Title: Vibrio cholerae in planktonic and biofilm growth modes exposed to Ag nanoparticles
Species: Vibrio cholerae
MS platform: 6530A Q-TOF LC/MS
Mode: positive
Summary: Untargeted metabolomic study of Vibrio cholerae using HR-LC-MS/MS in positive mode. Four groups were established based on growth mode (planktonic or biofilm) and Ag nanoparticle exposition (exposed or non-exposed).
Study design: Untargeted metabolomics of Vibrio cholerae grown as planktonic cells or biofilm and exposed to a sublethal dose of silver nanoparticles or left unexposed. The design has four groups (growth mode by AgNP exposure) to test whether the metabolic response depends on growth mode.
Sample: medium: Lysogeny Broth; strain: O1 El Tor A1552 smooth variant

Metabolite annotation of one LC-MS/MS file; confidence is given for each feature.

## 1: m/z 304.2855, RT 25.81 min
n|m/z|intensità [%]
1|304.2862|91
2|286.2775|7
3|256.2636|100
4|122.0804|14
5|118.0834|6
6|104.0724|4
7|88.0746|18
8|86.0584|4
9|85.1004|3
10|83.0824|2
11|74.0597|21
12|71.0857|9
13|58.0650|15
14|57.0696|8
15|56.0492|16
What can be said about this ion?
Ion formula C17H38NO3+; adduct and structure open. Class: Organonitrogen compounds. (p = 0.98).
Possible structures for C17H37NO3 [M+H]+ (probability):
  N,N-bis(2-hydroxyethyl)tridecan-1-amine oxide, CCCCCCCCCCCCC[N+]([O-])(CCO)CCO (0.52)
  other (0.48)
Fragment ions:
  56.0492 = C3H6N+
  57.0696 = C4H9+
  58.0650 = C3H8N+
  71.0857 = C5H11+
  74.0597 = C3H8NO+
  88.0746 = C4H10NO+
  122.0804 = C4H12NO3+
  256.2636 = C16H34NO+ (loss of CH4O2)
  304.2862 = C17H38NO3+ precursor

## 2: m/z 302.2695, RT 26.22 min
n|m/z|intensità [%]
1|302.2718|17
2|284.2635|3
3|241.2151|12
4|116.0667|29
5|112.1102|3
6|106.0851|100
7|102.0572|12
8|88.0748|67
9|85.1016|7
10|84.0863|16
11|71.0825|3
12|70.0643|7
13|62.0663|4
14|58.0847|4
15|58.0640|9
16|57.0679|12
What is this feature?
Ion C17H36NO3+, likely [M+H]+ of C17H35NO3; structure open. (p = 0.94).
Possible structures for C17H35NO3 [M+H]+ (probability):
  N,N-bis(2-hydroxyethyl)tridecanamide, CCCCCCCCCCCCC(=O)N(CCO)CCO (0.48)
  2-(2-hydroxyethylamino)ethyl tridecanoate, CCCCCCCCCCCCC(=O)OCCNCCO (0.06)
  other (0.46)
Fragment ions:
  58.0640 = C3H8N+
  70.0643 = C4H8N+
  85.1016 = C6H13+
  88.0748 = C4H10NO+
  106.0851 = C4H12NO2+
  241.2151 = C15H29O2+ (loss of C2H7NO)

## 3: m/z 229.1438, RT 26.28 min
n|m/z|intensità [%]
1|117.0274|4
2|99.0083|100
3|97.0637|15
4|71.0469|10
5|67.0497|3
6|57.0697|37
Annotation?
Ion C12H21O4+, likely [M+H]+ of C12H20O4; structure open. (p = 0.95).
Possible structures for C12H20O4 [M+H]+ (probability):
  bis(2-methylpropyl) (E)-but-2-enedioate, CC(C)COC(=O)C=CC(=O)OCC(C)C (0.30)
  Dibutyl maleate, CCCCOC(=O)C=CC(=O)OCCCC (0.29)
  bis(2-methylpropyl) 2-methylidenepropanedioate, C=C(C(=O)OCC(C)C)C(=O)OCC(C)C (0.05)
  other (0.36)
Fragment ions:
  57.0697 = C4H9+
  97.0637 = C6H9O+
  99.0083 = C4H3O3+

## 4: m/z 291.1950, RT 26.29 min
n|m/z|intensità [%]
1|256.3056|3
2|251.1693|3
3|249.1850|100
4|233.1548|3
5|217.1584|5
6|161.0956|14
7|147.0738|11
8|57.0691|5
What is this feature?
Ion formula C18H27O3+; adduct and structure open. (p = 0.98).
Fragment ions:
  57.0691 = C4H9+
  161.0956 = C11H13O+
  217.1584 = C15H21O+ (loss of C3H6O2)
  249.1850 = C16H25O2+ (loss of C2H2O)

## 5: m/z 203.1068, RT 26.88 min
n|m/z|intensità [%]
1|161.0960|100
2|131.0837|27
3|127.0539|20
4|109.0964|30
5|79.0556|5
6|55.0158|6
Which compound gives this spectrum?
Ion C13H15O2+, likely [M+H]+ of C13H14O2; structure open. (p = 0.91).
Possible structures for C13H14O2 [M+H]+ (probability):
  octadecanoyl-[ACP], C=C(C)C1Cc2cc(C(C)=O)ccc2O1 (0.30)
  CC(=O)c1ccc2c(c1)C=CC(C)(C)O2 (0.06)
  other (0.64)
Fragment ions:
  127.0539 = C10H7+ (loss of C3H8O2)
  161.0960 = C11H13O+ (loss of C2H2O)

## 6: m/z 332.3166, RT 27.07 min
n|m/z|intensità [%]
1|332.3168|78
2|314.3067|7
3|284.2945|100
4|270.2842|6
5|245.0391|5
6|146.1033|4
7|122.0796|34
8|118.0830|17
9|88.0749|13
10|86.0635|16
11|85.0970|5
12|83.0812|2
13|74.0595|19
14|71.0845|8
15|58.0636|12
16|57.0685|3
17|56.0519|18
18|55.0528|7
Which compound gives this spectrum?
Ion formula C19H42NO3+; adduct and structure open. (p = 0.97).
Possible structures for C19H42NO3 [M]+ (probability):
  CCCCCCCCCCCCCCC[N+](O)(CCO)CCO (in silico) (0.14)
  other (0.86)
Fragment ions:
  55.0528 = C4H7+
  58.0636 = C3H8N+
  71.0845 = C5H11+
  74.0595 = C3H8NO+
  88.0749 = C4H10NO+
  122.0796 = C4H12NO3+
  284.2945 = C18H38NO+ (loss of CH4O2)
  314.3067 = C19H40NO2+ (loss of H2O)
  332.3168 = C19H42NO3+ precursor

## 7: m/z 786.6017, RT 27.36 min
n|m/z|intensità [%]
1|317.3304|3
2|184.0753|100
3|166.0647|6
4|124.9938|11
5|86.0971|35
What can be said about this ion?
Ion formula C44H85NO8P+; adduct and structure open. (p = 1.00).
Fragment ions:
  86.0971 = C5H12N+
  166.0647 = C12H8N+
  184.0753 = C12H10NO+

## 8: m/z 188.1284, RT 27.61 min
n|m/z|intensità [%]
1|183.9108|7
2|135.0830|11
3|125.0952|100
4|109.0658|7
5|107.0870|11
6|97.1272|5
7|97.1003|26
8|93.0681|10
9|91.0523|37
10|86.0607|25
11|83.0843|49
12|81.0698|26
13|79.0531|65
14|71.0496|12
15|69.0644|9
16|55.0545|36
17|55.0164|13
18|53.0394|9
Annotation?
Ion C9H18NO3+, likely [M+H]+ of C9H17NO3; structure open. (p = 0.95).
Possible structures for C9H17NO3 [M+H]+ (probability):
  9-amino-9-oxononanoic acid, NC(=O)CCCCCCCC(=O)O (0.48)
  other (0.52)
Fragment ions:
  53.0394 = C4H5+
  55.0164 = C3H3O+
  55.0545 = C4H7+
  71.0496 = C4H7O+
  79.0531 = C6H7+
  81.0698 = C6H9+
  83.0843 = C6H11+
  86.0607 = C4H8NO+
  97.1003 = C7H13+ (loss of C2H5NO3)
  125.0952 = C8H13O+ (loss of CH5NO2)

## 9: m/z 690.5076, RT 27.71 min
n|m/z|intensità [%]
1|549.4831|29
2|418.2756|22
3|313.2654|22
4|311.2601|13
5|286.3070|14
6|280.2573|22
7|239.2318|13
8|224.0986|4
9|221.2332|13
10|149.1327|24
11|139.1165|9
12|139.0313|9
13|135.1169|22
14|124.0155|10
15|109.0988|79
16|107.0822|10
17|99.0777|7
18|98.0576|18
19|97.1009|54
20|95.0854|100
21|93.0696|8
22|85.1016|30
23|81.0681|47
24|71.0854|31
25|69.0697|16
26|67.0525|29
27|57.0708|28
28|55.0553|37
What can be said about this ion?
[M+H]+ of PE 32:1, C37H72NO8P. (p = 0.93).
Fragment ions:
  55.0553 = C4H7+
  57.0708 = C4H9+
  69.0697 = C5H9+
  71.0854 = C5H11+
  85.1016 = C6H13+
  93.0696 = C7H9+
  95.0854 = C7H11+
  97.1009 = C7H13+
  124.0155 = C2H7NO3P+
  135.1169 = C10H15+
  149.1327 = C11H17+
  549.4831 = C35H65O4+

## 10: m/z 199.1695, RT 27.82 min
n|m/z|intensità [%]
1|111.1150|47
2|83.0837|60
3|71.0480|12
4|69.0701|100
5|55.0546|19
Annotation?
Ion formula C12H23O2+; adduct and structure open. (p = 1.00).
Fragment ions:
  55.0546 = C4H7+
  69.0701 = C5H9+
  71.0480 = C4H7O+

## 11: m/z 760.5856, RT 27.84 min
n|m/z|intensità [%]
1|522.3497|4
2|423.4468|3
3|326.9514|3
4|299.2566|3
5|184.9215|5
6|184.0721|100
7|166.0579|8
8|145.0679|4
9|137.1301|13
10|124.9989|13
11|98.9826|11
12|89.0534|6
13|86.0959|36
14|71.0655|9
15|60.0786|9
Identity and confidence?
Fragments are those of a phosphatidylcholine. Mass fits PC 34:1, C42H82NO8P, as [M+H]+. Only the total of carbons and double bonds is known.
Fragment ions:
  86.0959 = C5H12N+
  98.9826 = H4O4P+
  124.9989 = C2H6O4P+
  184.0721 = C5H15NO4P+
  522.3497 = C26H53NO7P+

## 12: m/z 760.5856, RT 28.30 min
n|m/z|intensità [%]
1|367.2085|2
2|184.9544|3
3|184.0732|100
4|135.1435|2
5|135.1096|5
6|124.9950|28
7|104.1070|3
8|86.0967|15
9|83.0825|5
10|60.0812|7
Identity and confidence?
phosphatidylcholine; PC 34:1; C42H82NO8P; [M+H]+. Only the total of carbons and double bonds is known.
Fragment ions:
  60.0812 = C3H10N+
  86.0967 = C5H12N+
  184.0732 = C5H15NO4P+

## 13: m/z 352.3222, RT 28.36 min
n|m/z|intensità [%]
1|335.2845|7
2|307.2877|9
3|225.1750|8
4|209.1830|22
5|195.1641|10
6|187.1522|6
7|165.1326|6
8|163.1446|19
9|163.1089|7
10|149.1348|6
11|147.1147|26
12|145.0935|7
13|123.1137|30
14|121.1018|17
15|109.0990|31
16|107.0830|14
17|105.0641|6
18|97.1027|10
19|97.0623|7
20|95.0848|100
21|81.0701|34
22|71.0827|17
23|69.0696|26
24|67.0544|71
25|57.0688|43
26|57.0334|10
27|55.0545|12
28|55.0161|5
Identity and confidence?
Ion formula C22H42NO2+; adduct and structure open. (p = 0.99).
Fragment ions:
  55.0545 = C4H7+
  57.0334 = C3H5O+
  57.0688 = C4H9+
  67.0544 = C5H7+
  69.0696 = C5H9+
  81.0701 = C6H9+
  95.0848 = C7H11+
  121.1018 = C9H13+

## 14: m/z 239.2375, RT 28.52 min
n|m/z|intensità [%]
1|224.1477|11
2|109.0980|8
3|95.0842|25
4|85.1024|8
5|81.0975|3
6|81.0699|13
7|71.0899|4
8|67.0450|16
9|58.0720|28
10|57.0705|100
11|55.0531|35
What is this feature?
Ion C16H31O+, likely [M+H]+ of C16H30O; structure open. (p = 0.91).
Fragment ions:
  55.0531 = C4H7+
  57.0705 = C4H9+
  81.0699 = C6H9+
  95.0842 = C7H11+

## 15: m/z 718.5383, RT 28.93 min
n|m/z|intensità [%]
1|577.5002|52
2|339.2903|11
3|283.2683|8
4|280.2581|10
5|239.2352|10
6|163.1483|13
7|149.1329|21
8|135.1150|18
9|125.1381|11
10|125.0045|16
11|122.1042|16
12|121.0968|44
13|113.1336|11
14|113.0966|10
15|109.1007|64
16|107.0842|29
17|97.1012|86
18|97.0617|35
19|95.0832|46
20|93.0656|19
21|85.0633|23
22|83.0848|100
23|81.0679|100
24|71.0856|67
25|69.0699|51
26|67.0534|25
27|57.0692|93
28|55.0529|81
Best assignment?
[M+H]+ of PE 34:1, C39H76NO8P. (p = 0.91).
Fragment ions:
  55.0529 = C4H7+
  57.0692 = C4H9+
  67.0534 = C5H7+
  69.0699 = C5H9+
  71.0856 = C5H11+
  83.0848 = C6H11+
  85.0633 = C5H9O+
  97.1012 = C7H13+
  107.0842 = C8H11+
  109.1007 = C8H13+
  113.0966 = C7H13O+
  149.1329 = C11H17+
  163.1483 = C12H19+
  239.2352 = C16H31O+

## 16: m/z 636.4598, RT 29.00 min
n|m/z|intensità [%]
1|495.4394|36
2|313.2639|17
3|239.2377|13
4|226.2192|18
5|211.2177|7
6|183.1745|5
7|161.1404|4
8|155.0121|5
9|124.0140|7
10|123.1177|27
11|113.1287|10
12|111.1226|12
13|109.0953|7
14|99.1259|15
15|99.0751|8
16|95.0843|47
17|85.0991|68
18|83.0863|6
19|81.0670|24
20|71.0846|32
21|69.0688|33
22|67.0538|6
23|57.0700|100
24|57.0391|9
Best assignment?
[M+H]+ of PE 28:0, C33H66NO8P (rule-based lipid annotation). Only the total of carbons and double bonds is known.
Fragment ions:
  57.0700 = C4H9+
  67.0538 = C5H7+
  69.0688 = C5H9+
  71.0846 = C5H11+
  83.0863 = C6H11+
  95.0843 = C7H11+
  123.1177 = C9H15+
  183.1745 = C12H23O+
  239.2377 = C16H31O+
  495.4394 = C31H59O4+

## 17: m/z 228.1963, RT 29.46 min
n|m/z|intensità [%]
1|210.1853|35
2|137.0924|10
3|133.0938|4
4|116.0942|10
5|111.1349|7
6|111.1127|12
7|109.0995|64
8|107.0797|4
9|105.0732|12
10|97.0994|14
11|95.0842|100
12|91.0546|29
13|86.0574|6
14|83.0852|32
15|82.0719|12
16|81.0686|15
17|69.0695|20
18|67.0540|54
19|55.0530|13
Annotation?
Ion C13H26NO2+, likely [M+H]+ of C13H25NO2; structure open. (p = 0.83).
Fragment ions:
  55.0530 = C4H7+
  67.0540 = C5H7+
  69.0695 = C5H9+
  81.0686 = C6H9+
  83.0852 = C6H11+
  91.0546 = C7H7+
  95.0842 = C7H11+
  109.0995 = C8H13+
  210.1853 = C13H24NO+ (loss of H2O)

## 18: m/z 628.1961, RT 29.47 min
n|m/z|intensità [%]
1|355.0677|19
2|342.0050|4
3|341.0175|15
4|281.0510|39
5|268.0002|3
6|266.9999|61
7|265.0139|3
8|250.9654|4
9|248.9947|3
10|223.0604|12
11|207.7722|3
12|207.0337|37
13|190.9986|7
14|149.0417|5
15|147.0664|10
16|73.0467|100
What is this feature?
Not annotated.

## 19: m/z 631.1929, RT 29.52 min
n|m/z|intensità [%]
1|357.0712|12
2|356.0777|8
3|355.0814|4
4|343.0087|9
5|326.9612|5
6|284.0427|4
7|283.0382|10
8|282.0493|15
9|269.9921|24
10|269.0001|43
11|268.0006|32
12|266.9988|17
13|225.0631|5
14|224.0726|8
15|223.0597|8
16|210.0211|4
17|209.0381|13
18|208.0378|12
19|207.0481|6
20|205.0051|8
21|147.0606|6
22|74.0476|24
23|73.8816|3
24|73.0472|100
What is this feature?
Not annotated.

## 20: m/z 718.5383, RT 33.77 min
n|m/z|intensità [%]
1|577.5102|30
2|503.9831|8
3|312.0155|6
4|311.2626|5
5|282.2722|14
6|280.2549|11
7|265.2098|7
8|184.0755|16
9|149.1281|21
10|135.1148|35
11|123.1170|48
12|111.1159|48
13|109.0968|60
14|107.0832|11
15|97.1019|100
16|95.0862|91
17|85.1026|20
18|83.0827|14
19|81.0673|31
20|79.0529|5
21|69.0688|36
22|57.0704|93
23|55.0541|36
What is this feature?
Ion formula C39H77NO8P+; adduct and structure open. (p = 0.98).
Fragment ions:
  55.0541 = C4H7+
  57.0704 = C4H9+
  69.0688 = C5H9+
  79.0529 = C6H7+
  95.0862 = C7H11+
  97.1019 = C7H13+
  111.1159 = C8H15+
  123.1170 = C9H15+
  184.0755 = C12H10NO+

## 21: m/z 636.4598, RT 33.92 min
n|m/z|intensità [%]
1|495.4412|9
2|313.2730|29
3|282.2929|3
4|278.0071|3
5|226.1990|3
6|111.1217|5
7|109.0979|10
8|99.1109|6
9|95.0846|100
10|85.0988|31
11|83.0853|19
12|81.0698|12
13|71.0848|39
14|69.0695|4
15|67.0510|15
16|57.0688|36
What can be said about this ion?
Ion formula C33H67NO8P+; adduct and structure open. (p = 0.98).
Fragment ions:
  57.0688 = C4H9+
  69.0695 = C5H9+
  71.0848 = C5H11+
  81.0698 = C6H9+
  83.0853 = C6H11+
  95.0846 = C7H11+
  313.2730 = C19H37O3+
  495.4412 = C31H59O4+
